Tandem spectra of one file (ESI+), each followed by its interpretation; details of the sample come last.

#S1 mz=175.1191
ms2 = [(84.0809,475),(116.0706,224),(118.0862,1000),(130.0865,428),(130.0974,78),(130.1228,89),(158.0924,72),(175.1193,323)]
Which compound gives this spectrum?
Ion formula C6H15N4O2+; adduct and structure open. May be an in-source fragment. Observed at 6.9 min.
Assigned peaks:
- 175.1193 = C6H15N4O2+ (precursor)
- 158.0924 = C6H12N3O2+
- 130.0974 = C5H12N3O+
- 118.0862 = C5H12NO2+
- 116.0706 = C5H10NO2+
- 84.0809 = C5H10N+

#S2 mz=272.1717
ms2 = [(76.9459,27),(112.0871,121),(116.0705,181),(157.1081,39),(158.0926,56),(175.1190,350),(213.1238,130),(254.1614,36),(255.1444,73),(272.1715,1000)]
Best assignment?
Likely formula C11H21N5O3 ([M+H]+, ion C11H22N5O3+). Likely class: Carboxylic acids and derivatives. Observed at 6.7 min.
Assigned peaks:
- 272.1715 = C11H22N5O3+ (precursor)
- 255.1444 = C11H19N4O3+
- 254.1614 = C11H20N5O2+
- 213.1238 = C10H17N2O3+
- 175.1190 = C6H15N4O2+
- 158.0926 = C6H12N3O2+
- 157.1081 = C6H13N4O+
- 116.0705 = C5H10NO2+
- 112.0871 = C5H10N3+
Chance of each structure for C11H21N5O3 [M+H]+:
- NC(N)=NCCCC(N)C(=O)N1CCCC1C(=O)O, p=0.45
- none of these, p=0.55

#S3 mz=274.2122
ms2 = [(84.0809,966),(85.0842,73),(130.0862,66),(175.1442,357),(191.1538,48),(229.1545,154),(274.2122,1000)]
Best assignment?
Likely formula C13H27N3O3 ([M+H]+, ion C13H28N3O3+). Likely class: Carboxylic acids and derivatives. Observed at 6.9 min.
Assigned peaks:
- 274.2122 = C13H28N3O3+ (precursor)
- 229.1545 = C11H21N2O3+
- 191.1538 = C12H19N2+
- 175.1442 = C8H19N2O2+
- 130.0862 = C6H12NO2+
- 84.0809 = C5H10N+
Chance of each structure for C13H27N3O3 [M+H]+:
- CC(C)C(NC(=O)C(N)CCCCN(C)C)C(=O)O (in silico), p=0.20
- none of these, p=0.80

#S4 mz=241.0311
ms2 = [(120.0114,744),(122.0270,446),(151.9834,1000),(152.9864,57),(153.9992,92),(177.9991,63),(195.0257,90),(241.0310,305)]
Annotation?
Putatively Cystine (C6H12N2O4S2, [M+H]+): NC(CSSCC(N)C(=O)O)C(=O)O. Observed at 6.1 min.
Assigned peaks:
- 241.0310 = C6H13N2O4S2+ (precursor)
- 195.0257 = C5H11N2O2S2+
- 177.9991 = C5H8NO2S2+
- 153.9992 = C3H8NO2S2+
- 151.9834 = C3H6NO2S2+
- 122.0270 = C3H8NO2S+
- 120.0114 = C3H6NO2S+

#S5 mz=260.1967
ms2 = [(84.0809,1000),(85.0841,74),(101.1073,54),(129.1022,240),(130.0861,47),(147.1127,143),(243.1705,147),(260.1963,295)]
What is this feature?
Neutral formula C12H25N3O3 ([M+H]+); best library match H-Lys-Leu-OH, SMILES CC(C)CC(NC(=O)C(N)CCCCN)C(=O)O. A positional isomer or stereoisomer could give the same spectrum. (Organic acids and derivatives > Carboxylic acids and derivatives). Observed at 6.1 min.
Assigned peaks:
- 260.1963 = C12H26N3O3+ (precursor)
- 243.1705 = C12H23N2O3+
- 147.1127 = C6H15N2O2+
- 130.0861 = C6H12NO2+
- 129.1022 = C6H13N2O+
- 101.1073 = C5H13N2+
- 84.0809 = C5H10N+

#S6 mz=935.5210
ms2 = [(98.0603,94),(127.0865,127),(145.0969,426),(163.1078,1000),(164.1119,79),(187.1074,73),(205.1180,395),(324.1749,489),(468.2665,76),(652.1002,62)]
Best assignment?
Ion formula C36H75N10O18+; adduct and structure open. Observed at 9.5 min.
Assigned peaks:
- 205.1180 = C8H17N2O4+
- 187.1074 = C8H15N2O3+
- 163.1078 = C6H15N2O3+
- 145.0969 = C6H13N2O2+
- 127.0865 = C6H11N2O+
- 98.0603 = C5H8NO+
Chance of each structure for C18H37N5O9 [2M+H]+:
- Tobramycin, NCC1OC(OC2C(N)CC(N)C(OC3OC(CO)C(O)C(N)C3O)C2O)C(N)CC1O, p=0.30
- none of these, p=0.70

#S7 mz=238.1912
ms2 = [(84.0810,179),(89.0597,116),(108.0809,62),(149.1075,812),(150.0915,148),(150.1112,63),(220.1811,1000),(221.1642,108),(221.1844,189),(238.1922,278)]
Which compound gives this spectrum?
Ion formula C13H24N3O+; adduct and structure open. Observed at 6.4 min.
Assigned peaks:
- 238.1922 = C13H24N3O+ (precursor)
- 221.1642 = C13H21N2O+
- 220.1811 = C13H22N3+
- 150.0915 = C9H12NO+
- 149.1075 = C9H13N2+
- 108.0809 = C7H10N+
- 84.0810 = C5H10N+

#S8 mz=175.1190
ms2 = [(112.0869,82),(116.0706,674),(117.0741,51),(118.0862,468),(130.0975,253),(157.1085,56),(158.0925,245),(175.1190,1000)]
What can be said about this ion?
Ion formula C6H15N4O2+; adduct and structure open. Likely class: Carboxylic acids and derivatives. Observed at 6.4 min.
Assigned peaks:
- 175.1190 = C6H15N4O2+ (precursor)
- 158.0925 = C6H12N3O2+
- 157.1085 = C6H13N4O+
- 130.0975 = C5H12N3O+
- 118.0862 = C5H12NO2+
- 116.0706 = C5H10NO2+
- 112.0869 = C5H10N3+

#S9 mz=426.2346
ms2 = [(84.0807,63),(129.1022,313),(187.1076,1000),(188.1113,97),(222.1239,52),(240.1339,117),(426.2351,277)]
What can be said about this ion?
Likely formula C19H31N5O6 ([M+H]+, ion C19H32N5O6+). Observed at 6.2 min.
Assigned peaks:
- 426.2351 = C19H32N5O6+ (precursor)
- 240.1339 = C11H18N3O3+
- 222.1239 = C11H16N3O2+
- 187.1076 = C8H15N2O3+
- 129.1022 = C6H13N2O+
- 84.0807 = C5H10N+
Chance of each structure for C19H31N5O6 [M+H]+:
- CC(NC(=O)C1CCCN1C(=O)C(CCCCN)NC(=O)C1CCC(=O)N1)C(=O)O (in silico), p=0.20
- none of these, p=0.80

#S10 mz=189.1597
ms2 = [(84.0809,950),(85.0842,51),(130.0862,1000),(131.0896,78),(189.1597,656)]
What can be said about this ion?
Level 2: Nepsilon,nepsilon,nepsilon-trimethyllysine | C9H20N2O2 | [M+H]+ | [O-]C(=O)C(N)CCCC[N+](C)(C)C Isomers are not excluded. Belongs to Organic acids and derivatives / Carboxylic acids and derivatives. Observed at 7.4 min.
Assigned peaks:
- 189.1597 = C9H21N2O2+ (precursor)
- 130.0862 = C6H12NO2+
- 84.0809 = C5H10N+

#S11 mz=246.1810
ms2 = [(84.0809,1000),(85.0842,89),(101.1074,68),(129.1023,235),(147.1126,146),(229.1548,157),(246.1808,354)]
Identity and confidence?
Likely formula C11H23N3O3 ([M+H]+, ion C11H24N3O3+). Likely class: Carboxylic acids and derivatives. Observed at 6.3 min.
Assigned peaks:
- 246.1808 = C11H24N3O3+ (precursor)
- 229.1548 = C11H21N2O3+
- 147.1126 = C6H15N2O2+
- 129.1023 = C6H13N2O+
- 101.1074 = C5H13N2+
- 84.0809 = C5H10N+
Chance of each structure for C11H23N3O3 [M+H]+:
- Lysylvaline, CC(C)C(NC(=O)C(N)CCCCN)C(=O)O, p=0.30
- Valyllysine, CC(C)C(N)C(=O)NC(CCCCN)C(=O)O, p=0.05
- none of these, p=0.65

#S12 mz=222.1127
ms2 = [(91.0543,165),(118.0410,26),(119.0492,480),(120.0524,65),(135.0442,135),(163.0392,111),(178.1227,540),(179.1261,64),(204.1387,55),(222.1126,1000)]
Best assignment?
Ion formula C12H16NO3+; adduct and structure open. Observed at 6.7 min.
Assigned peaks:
- 222.1126 = C12H16NO3+ (precursor)
- 178.1227 = C11H16NO+
- 163.0392 = C9H7O3+
- 135.0442 = C8H7O2+
- 119.0492 = C8H7O+
- 91.0543 = C7H7+

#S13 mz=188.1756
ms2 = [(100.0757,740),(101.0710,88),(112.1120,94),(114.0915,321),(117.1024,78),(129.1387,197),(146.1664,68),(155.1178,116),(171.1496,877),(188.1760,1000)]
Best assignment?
Formula C9H21N3O, ion [M+H]+. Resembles N8-Acetylspermidine (C(CCCNCCCN)N=C(C)O) but not peak for peak; possibly an isomer. Observed at 6.6 min.
Assigned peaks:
- 188.1760 = C9H22N3O+ (precursor)
- 171.1496 = C9H19N2O+
- 129.1387 = C7H17N2+
- 117.1024 = C5H13N2O+
- 114.0915 = C6H12NO+
- 112.1120 = C7H14N+
- 100.0757 = C5H10NO+

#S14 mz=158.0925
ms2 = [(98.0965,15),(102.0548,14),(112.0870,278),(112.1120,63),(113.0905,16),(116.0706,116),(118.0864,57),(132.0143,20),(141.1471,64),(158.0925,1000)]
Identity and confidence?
Likely formula C6H11N3O2 ([M+H]+, ion C6H12N3O2+). Likely class: Carboxylic acids and derivatives. Observed at 6.2 min.
Assigned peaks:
- 158.0925 = C6H12N3O2+ (precursor)
- 118.0864 = C5H12NO2+
- 116.0706 = C5H10NO2+
- 112.0870 = C5H10N3+
- 102.0548 = C4H8NO2+

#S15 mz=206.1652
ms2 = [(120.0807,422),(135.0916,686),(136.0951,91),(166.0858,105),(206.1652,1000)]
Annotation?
Ion formula C12H20N3+; adduct and structure open. Observed at 7.0 min.
Assigned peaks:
- 206.1652 = C12H20N3+ (precursor)
- 135.0916 = C8H11N2+
- 120.0807 = C8H10N+

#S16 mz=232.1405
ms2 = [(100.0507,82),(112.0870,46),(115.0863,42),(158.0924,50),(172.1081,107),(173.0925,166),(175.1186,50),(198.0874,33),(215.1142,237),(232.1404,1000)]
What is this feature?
Likely formula C8H17N5O3 ([M+H]+, ion C8H18N5O3+). Observed at 6.5 min.
Assigned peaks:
- 232.1404 = C8H18N5O3+ (precursor)
- 215.1142 = C8H15N4O3+
- 175.1186 = C6H15N4O2+
- 173.0925 = C7H13N2O3+
- 172.1081 = C7H14N3O2+
- 158.0924 = C6H12N3O2+
- 115.0863 = C5H11N2O+
- 112.0870 = C5H10N3+
- 100.0507 = C3H6N3O+
Chance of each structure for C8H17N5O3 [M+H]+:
- Gly-Arg, N=C(N)NCCCC(NC(=O)CN)C(=O)O, p=0.44
- Arginylglycine, N=C(N)NCCCC(N)C(=O)NCC(=O)O, p=0.05
- none of these, p=0.51

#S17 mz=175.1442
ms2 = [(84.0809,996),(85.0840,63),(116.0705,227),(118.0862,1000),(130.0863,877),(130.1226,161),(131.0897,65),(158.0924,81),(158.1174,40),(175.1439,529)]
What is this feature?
Ion formula C8H19N2O2+; adduct and structure open. Likely class: Carboxylic acids and derivatives. Observed at 6.9 min.
Assigned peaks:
- 175.1439 = C8H19N2O2+ (precursor)
- 158.1174 = C8H16NO2+
- 130.1226 = C7H16NO+
- 130.0863 = C6H12NO2+
- 118.0862 = C5H12NO2+
- 116.0705 = C5H10NO2+
- 84.0809 = C5H10N+

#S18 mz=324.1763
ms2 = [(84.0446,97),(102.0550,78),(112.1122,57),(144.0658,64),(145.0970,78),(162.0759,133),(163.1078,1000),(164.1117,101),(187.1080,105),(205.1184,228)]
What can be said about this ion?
Ion formula C12H26N3O7+; adduct and structure open. Likely class: Organooxygen compounds. Observed at 9.5 min.
Assigned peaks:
- 205.1184 = C8H17N2O4+
- 187.1080 = C8H15N2O3+
- 163.1078 = C6H15N2O3+
- 162.0759 = C6H12NO4+
- 145.0970 = C6H13N2O2+
- 144.0658 = C6H10NO3+
- 112.1122 = C7H14N+
- 102.0550 = C4H8NO2+
- 84.0446 = C4H6NO+

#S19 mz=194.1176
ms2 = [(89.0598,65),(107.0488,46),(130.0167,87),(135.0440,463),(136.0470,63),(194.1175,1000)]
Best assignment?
Ion formula C11H16NO2+; adduct and structure open. Observed at 6.4 min.
Assigned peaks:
- 194.1175 = C11H16NO2+ (precursor)
- 135.0440 = C8H7O2+
- 107.0488 = C7H7O+

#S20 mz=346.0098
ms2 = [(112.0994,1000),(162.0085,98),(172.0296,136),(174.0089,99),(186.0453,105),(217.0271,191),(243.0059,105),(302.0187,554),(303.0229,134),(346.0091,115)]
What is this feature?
No annotation. Observed at 6.0 min.

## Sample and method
Organism: Homo sapiens
Instrument: Q Exactive
Clinical group: cystic fibrosis
Method: HILIC positive DDA Q Exactive
Extract: methanol, then water/methanol 4:1
Material: sputum
Aspergillus reads: absent
Treatment: tobramycin
Dataset: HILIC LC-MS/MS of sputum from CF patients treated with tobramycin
